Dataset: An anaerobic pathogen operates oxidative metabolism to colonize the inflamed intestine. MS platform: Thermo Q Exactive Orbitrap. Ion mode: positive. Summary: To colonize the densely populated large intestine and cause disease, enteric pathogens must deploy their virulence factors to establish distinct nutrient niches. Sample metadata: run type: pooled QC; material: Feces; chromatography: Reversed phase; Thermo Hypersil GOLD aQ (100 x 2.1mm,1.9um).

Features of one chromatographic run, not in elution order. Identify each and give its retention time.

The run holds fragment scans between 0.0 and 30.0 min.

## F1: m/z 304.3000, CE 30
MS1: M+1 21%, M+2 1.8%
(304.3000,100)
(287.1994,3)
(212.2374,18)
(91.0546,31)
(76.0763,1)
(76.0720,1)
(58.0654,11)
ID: Ion formula C21H38N+; adduct and structure open. Likely class: Benzene and substituted derivatives. Confidence 1.00. It comes off at 16.8 min.
Assigned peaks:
- m/z 304.3000 C21H38N+ precursor
- m/z 212.2374 C14H30N+
- m/z 91.0546 C7H7+
- m/z 58.0654 C3H8N+

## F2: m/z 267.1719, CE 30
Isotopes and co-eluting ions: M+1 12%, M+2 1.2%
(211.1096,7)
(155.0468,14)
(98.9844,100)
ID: C12H27O4P, seen as [M+H]+; assigned to Tributyl phosphate, CCCCOP(=O)(OCCCC)OCCCC. Likely class: Organic phosphoric acids and derivatives. Confidence 0.92. It comes off at 17.5 min.
Ranked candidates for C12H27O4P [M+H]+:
- Tributyl phosphate, CCCCOP(=O)(OCCCC)OCCCC 92%
- other 8%
Assigned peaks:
- m/z 211.1096 C8H20O4P+ (*OP(=O)(OCCCC)OCCCC)
- m/z 155.0468 C4H12O4P+
- m/z 98.9844 H4O4P+

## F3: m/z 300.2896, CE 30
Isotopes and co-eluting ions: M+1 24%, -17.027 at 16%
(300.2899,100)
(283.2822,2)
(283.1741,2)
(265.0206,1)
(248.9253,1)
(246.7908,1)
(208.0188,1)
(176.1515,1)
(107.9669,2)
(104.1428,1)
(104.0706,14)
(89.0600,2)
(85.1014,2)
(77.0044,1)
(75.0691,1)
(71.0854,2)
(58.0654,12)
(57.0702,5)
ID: Ion formula C18H38NO2+; adduct and structure open. Confidence 1.00. It comes off at 17.0 min.
Ranked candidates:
- laurcetium, CCCCCCCCCCCC[N+](C)(C)CC(=O)OCC as [M]+ 6%
- carboxymethyl-dimethyl-tetradecylazanium, CCCCCCCCCCCCCC[N+](C)(C)CC(=O)O as [M+H]+ 4%
- other 90%
Assigned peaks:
- m/z 300.2899 C18H38NO2+ precursor
- m/z 104.0706 C4H10NO2+
- m/z 85.1014 C6H13+
- m/z 71.0854 C5H11+
- m/z 58.0654 C3H8N+
- m/z 57.0702 C4H9+

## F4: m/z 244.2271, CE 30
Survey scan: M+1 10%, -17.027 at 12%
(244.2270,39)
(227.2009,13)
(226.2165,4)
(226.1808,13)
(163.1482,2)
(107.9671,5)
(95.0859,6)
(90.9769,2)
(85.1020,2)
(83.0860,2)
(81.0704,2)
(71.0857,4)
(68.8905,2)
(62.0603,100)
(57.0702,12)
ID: [M+H]+ of N-lauroylethanolamine (C14H29NO2); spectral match. CCCCCCCCCCCC(=O)NCCO Shorthand NAE 12:0. Branching and double-bond position are not determined by this spectrum. Belongs to Organic nitrogen compounds / Organonitrogen compounds. It comes off at 16.7 min.
Assigned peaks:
- m/z 244.2270 C14H30NO2+ precursor
- m/z 227.2009 C14H27O2+
- m/z 226.2165 C14H28NO+
- m/z 95.0859 C7H11+
- m/z 81.0704 C6H9+
- m/z 71.0857 C5H11+
- m/z 62.0603 C2H8NO+
- m/z 57.0702 C4H9+

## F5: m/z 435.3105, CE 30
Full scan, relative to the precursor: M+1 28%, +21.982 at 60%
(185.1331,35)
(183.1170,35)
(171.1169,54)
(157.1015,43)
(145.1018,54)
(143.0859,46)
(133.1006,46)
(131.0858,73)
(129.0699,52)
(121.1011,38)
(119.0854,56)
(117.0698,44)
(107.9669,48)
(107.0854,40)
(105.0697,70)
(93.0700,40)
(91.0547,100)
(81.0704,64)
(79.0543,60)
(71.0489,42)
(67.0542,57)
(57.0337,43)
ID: Level 3: related to the [M+H]+ ion of Cholic Acid, Methyl Ester, COC(=O)CCC(C)C1CCC2C3C(O)CC4CC(O)CCC4(C)C3CC(O)C12C, with +C (+12.0000 Da). (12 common, 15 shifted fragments) Ion C26H43O5+, neutral C26H42O5. Treat the relationship as a lead only. It comes off at 16.7 min.
Assigned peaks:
- m/z 185.1331 C14H17+
- m/z 183.1170 C14H15+
- m/z 171.1169 C13H15+
- m/z 157.1015 C12H13+
- m/z 145.1018 C11H13+
- m/z 143.0859 C11H11+
- m/z 133.1006 C10H13+
- m/z 131.0858 C10H11+
- m/z 129.0699 C10H9+
- m/z 121.1011 C9H13+
- m/z 119.0854 C9H11+
- m/z 117.0698 C9H9+
- m/z 107.0854 C8H11+
- m/z 105.0697 C8H9+
- m/z 93.0700 C7H9+
- m/z 91.0547 C7H7+
- m/z 81.0704 C6H9+
- m/z 79.0543 C6H7+
- m/z 67.0542 C5H7+

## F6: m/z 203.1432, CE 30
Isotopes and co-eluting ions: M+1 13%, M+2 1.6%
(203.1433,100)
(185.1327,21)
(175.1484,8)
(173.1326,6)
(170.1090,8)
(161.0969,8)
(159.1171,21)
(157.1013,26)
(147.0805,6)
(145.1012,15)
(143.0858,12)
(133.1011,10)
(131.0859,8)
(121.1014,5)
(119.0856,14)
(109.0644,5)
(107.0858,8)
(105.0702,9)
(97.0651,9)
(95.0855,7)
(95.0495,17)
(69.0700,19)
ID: Ion formula C14H19O+; adduct and structure open. Confidence 1.00. It comes off at 16.8 min.
Assigned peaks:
- m/z 203.1433 C14H19O+ precursor
- m/z 185.1327 C14H17+
- m/z 175.1484 C13H19+
- m/z 173.1326 C13H17+
- m/z 170.1090 C13H14+•
- m/z 161.0969 C11H13O+
- m/z 159.1171 C12H15+
- m/z 157.1013 C12H13+
- m/z 147.0805 C10H11O+
- m/z 145.1012 C11H13+
- m/z 143.0858 C11H11+
- m/z 133.1011 C10H13+
- m/z 131.0859 C10H11+
- m/z 121.1014 C9H13+
- m/z 119.0856 C9H11+
- m/z 109.0644 C7H9O+
- m/z 107.0858 C8H11+
- m/z 105.0702 C8H9+
- m/z 97.0651 C6H9O+
- m/z 95.0855 C7H11+
- m/z 95.0495 C6H7O+
- m/z 69.0700 C5H9+

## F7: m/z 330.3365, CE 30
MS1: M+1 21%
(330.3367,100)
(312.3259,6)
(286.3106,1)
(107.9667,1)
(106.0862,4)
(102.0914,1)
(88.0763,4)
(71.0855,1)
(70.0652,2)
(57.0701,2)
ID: Ion formula C20H44NO2+; adduct and structure open. Confidence 1.00. It comes off at 17.2 min.
Assigned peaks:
- m/z 330.3367 C20H44NO2+ precursor
- m/z 312.3259 C20H42NO+
- m/z 286.3106 C18H40NO+
- m/z 71.0855 C5H11+
- m/z 57.0701 C4H9+

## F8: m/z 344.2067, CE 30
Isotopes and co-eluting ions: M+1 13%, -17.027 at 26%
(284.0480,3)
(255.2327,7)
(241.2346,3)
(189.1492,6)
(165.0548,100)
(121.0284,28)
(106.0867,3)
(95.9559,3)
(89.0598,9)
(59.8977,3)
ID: Likely formula C17H26O6 ([M+NH4]+, ion C17H30NO6+). Likely class: Benzene and substituted derivatives. Confidence 1.00. It comes off at 16.9 min.
Ranked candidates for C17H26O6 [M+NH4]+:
- CCCCOCCOCCOCCOC(=O)c1ccccc1O (in silico) 9%
- CCCCOCCOCCOCCOC(=O)c1ccc(O)cc1 (in silico) 7%
- other 84%
Assigned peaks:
- m/z 189.1492 C10H21O3+
- m/z 165.0548 C9H9O3+
- m/z 121.0284 C7H5O2+
- m/z 89.0598 C4H9O2+

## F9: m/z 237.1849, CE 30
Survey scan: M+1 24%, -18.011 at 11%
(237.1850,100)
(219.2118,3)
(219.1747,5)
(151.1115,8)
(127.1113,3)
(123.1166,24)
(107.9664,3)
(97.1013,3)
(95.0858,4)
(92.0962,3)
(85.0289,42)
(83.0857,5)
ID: Ion formula C15H25O2+; adduct and structure open. Confidence 0.99. It comes off at 17.4 min.
Assigned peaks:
- m/z 237.1850 C15H25O2+ precursor
- m/z 219.1747 C15H23O+
- m/z 151.1115 C10H15O+
- m/z 127.1113 C8H15O+
- m/z 123.1166 C9H15+
- m/z 97.1013 C7H13+
- m/z 95.0858 C7H11+
- m/z 85.0289 C4H5O2+
- m/z 83.0857 C6H11+

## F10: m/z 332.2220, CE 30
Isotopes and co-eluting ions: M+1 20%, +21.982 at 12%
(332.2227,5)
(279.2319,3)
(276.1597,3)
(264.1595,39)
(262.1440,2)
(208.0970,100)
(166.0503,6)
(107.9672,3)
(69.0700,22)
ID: Ion formula C20H30NO3+; adduct and structure open. Confidence 0.99. It comes off at 16.8 min.
Assigned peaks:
- m/z 332.2227 C20H30NO3+ precursor
- m/z 264.1595 C15H22NO3+
- m/z 208.0970 C11H14NO3+
- m/z 166.0503 C8H8NO3+
- m/z 69.0700 C5H9+

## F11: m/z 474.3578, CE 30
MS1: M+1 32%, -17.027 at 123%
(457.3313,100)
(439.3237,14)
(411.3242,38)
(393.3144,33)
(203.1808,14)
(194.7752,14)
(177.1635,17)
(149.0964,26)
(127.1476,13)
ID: Likely formula C29H44O4 ([M+NH4]+, ion C29H48NO4+). Confidence 0.96. It comes off at 17.5 min.
Assigned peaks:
- m/z 457.3313 C29H45O4+
- m/z 393.3144 C28H41O+
- m/z 177.1635 C13H21+
- m/z 149.0964 C10H13O+
- m/z 127.1476 C9H19+

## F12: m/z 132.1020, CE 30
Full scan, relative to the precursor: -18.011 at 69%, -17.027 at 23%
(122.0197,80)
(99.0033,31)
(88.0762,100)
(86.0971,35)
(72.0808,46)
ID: Ion formula C6H14NO2+; adduct and structure open. Confidence 0.99. It comes off at 17.6 min.
Assigned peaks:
- m/z 88.0762 C4H10NO+
- m/z 86.0971 C5H12N+
- m/z 72.0808 C4H10N+

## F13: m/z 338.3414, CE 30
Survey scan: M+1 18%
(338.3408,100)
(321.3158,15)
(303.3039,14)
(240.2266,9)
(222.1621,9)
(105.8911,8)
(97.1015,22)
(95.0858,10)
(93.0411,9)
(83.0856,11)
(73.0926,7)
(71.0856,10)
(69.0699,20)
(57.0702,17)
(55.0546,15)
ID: Ion formula C22H44NO+; adduct and structure open. Confidence 1.00. It comes off at 16.9 min.
Assigned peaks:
- m/z 338.3408 C22H44NO+ precursor
- m/z 321.3158 C22H41O+
- m/z 97.1015 C7H13+
- m/z 95.0858 C7H11+
- m/z 83.0856 C6H11+
- m/z 71.0856 C5H11+
- m/z 69.0699 C5H9+
- m/z 57.0702 C4H9+
- m/z 55.0546 C4H7+

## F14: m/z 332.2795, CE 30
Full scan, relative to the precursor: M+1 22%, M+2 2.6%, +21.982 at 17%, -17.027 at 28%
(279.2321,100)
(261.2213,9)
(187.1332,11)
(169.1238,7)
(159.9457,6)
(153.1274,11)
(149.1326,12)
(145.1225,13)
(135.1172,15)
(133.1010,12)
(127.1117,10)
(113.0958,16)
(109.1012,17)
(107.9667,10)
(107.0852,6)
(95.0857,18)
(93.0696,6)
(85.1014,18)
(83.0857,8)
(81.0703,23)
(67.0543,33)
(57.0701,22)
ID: Ion formula C18H38NO4+; adduct and structure open. Confidence 0.98. It comes off at 16.7 min.
Assigned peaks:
- m/z 279.2321 C18H31O2+
- m/z 261.2213 C18H29O+
- m/z 187.1332 C10H19O3+
- m/z 153.1274 C10H17O+
- m/z 149.1326 C11H17+
- m/z 145.1225 C8H17O2+
- m/z 135.1172 C10H15+
- m/z 133.1010 C10H13+
- m/z 127.1117 C8H15O+
- m/z 113.0958 C7H13O+
- m/z 109.1012 C8H13+
- m/z 107.0852 C8H11+
- m/z 95.0857 C7H11+
- m/z 93.0696 C7H9+
- m/z 85.1014 C6H13+
- m/z 83.0857 C6H11+
- m/z 81.0703 C6H9+
- m/z 67.0543 C5H7+
- m/z 57.0701 C4H9+

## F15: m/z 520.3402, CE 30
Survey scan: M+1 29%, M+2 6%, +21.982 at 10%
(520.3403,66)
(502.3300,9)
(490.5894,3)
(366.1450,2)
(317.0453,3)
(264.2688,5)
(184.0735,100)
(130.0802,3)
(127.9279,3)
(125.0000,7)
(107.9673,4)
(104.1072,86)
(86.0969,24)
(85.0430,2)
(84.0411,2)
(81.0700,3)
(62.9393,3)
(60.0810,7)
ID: [M+H]+ of LPC 18:2, C26H50NO7P (rule-based lipid annotation). Double-bond position and branching are not determined. It comes off at 17.5 min.
Assigned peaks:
- m/z 520.3403 C26H51NO7P+ precursor
- m/z 502.3300 C26H49NO6P+
- m/z 264.2688 C18H34N+
- m/z 184.0735 C5H15NO4P+
- m/z 125.0000 C2H6O4P+
- m/z 104.1072 C5H14NO+
- m/z 86.0969 C5H12N+
- m/z 60.0810 C3H10N+

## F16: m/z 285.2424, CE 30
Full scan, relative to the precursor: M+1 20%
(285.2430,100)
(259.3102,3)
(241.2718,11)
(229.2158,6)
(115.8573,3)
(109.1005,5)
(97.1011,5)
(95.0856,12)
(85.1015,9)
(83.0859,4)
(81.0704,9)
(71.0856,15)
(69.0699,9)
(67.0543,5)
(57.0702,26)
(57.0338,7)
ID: Ion formula C17H33O3+; adduct and structure open. Likely class: Glycerolipids. Confidence 1.00. It comes off at 17.1 min.
Assigned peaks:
- m/z 285.2430 C17H33O3+ precursor
- m/z 229.2158 C14H29O2+
- m/z 109.1005 C8H13+
- m/z 97.1011 C7H13+
- m/z 95.0856 C7H11+
- m/z 85.1015 C6H13+
- m/z 83.0859 C6H11+
- m/z 81.0704 C6H9+
- m/z 71.0856 C5H11+
- m/z 69.0699 C5H9+
- m/z 67.0543 C5H7+
- m/z 57.0702 C4H9+
- m/z 57.0338 C3H5O+

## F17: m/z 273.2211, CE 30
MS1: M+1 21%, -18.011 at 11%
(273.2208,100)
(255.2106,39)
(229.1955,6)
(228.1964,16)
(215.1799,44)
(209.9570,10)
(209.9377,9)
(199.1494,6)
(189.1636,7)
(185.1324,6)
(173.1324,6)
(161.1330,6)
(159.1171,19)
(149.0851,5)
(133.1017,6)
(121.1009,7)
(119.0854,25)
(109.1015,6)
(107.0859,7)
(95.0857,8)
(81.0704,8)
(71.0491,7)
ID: Ion formula C19H29O+; adduct and structure open. Confidence 1.00. It comes off at 17.1 min.
Assigned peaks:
- m/z 273.2208 C19H29O+ precursor
- m/z 255.2106 C19H27+
- m/z 229.1955 C17H25+
- m/z 215.1799 C16H23+
- m/z 189.1636 C14H21+
- m/z 185.1324 C14H17+
- m/z 173.1324 C13H17+
- m/z 161.1330 C12H17+
- m/z 159.1171 C12H15+
- m/z 133.1017 C10H13+
- m/z 121.1009 C9H13+
- m/z 119.0854 C9H11+
- m/z 109.1015 C8H13+
- m/z 107.0859 C8H11+
- m/z 95.0857 C7H11+
- m/z 81.0704 C6H9+
- m/z 71.0491 C4H7O+

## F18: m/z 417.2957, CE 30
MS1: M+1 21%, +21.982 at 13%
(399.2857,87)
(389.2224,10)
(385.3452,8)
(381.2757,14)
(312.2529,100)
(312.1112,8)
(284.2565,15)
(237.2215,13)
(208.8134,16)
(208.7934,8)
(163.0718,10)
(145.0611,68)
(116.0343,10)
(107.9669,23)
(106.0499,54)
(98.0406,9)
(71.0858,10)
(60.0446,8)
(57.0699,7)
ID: Likely formula C21H40N2O6 ([M+H]+, ion C21H41N2O6+). Likely class: Carboxylic acids and derivatives. Confidence 0.94. It comes off at 17.5 min.
Ranked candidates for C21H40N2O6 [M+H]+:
- CCCCCCCCCCCCCC(O)CC(=O)NCC(=O)NC(CO)C(=O)O (in silico) 20%
- CC(C)CCCCCCCCCCC(O)CC(=O)NCC(=O)NC(CO)C(=O)O (in silico) 4%
- other 76%
Assigned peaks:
- m/z 399.2857 C21H39N2O5+
- m/z 381.2757 C21H37N2O4+
- m/z 312.2529 C18H34NO3+
- m/z 237.2215 C16H29O+
- m/z 163.0718 C5H11N2O4+
- m/z 145.0611 C5H9N2O3+
- m/z 116.0343 C4H6NO3+
- m/z 106.0499 C3H8NO3+
- m/z 71.0858 C5H11+
- m/z 60.0446 C2H6NO+
- m/z 57.0699 C4H9+

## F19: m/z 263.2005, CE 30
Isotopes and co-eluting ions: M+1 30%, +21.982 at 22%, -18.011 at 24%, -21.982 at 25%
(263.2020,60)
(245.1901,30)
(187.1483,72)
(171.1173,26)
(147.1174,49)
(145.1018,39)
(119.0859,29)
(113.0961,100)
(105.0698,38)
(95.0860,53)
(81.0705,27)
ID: Ion formula C17H27O2+; adduct and structure open. Confidence 0.99. It comes off at 16.8 min.
Assigned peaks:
- m/z 263.2020 C17H27O2+ precursor
- m/z 245.1901 C17H25O+
- m/z 187.1483 C14H19+
- m/z 147.1174 C11H15+
- m/z 145.1018 C11H13+
- m/z 119.0859 C9H11+
- m/z 113.0961 C7H13O+
- m/z 105.0698 C8H9+
- m/z 95.0860 C7H11+
- m/z 81.0705 C6H9+

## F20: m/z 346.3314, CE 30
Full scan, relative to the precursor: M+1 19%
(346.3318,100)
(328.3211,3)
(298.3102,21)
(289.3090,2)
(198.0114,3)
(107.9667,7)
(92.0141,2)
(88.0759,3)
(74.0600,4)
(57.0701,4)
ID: Ion formula C20H44NO3+; adduct and structure open. Confidence 0.96. It comes off at 17.3 min.
Assigned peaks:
- m/z 346.3318 C20H44NO3+ precursor
- m/z 328.3211 C20H42NO2+
- m/z 298.3102 C19H40NO+
- m/z 88.0759 C4H10NO+
- m/z 74.0600 C3H8NO+
- m/z 57.0701 C4H9+

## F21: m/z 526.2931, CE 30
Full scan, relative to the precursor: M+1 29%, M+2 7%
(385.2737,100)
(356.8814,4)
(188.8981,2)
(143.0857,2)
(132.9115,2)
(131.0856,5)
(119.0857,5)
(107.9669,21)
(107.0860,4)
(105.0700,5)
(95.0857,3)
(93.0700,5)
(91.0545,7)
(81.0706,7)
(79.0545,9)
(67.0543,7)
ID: lysophosphatidylethanolamine; LPE 22:6; C27H44NO7P; [M+H]+. Double-bond position and branching are not determined. It comes off at 17.2 min.
Assigned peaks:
- m/z 385.2737 C25H37O3+
- m/z 131.0856 C10H11+
- m/z 119.0857 C9H11+
- m/z 105.0700 C8H9+
- m/z 93.0700 C7H9+
- m/z 91.0545 C7H7+
- m/z 81.0706 C6H9+
- m/z 79.0545 C6H7+
- m/z 67.0543 C5H7+
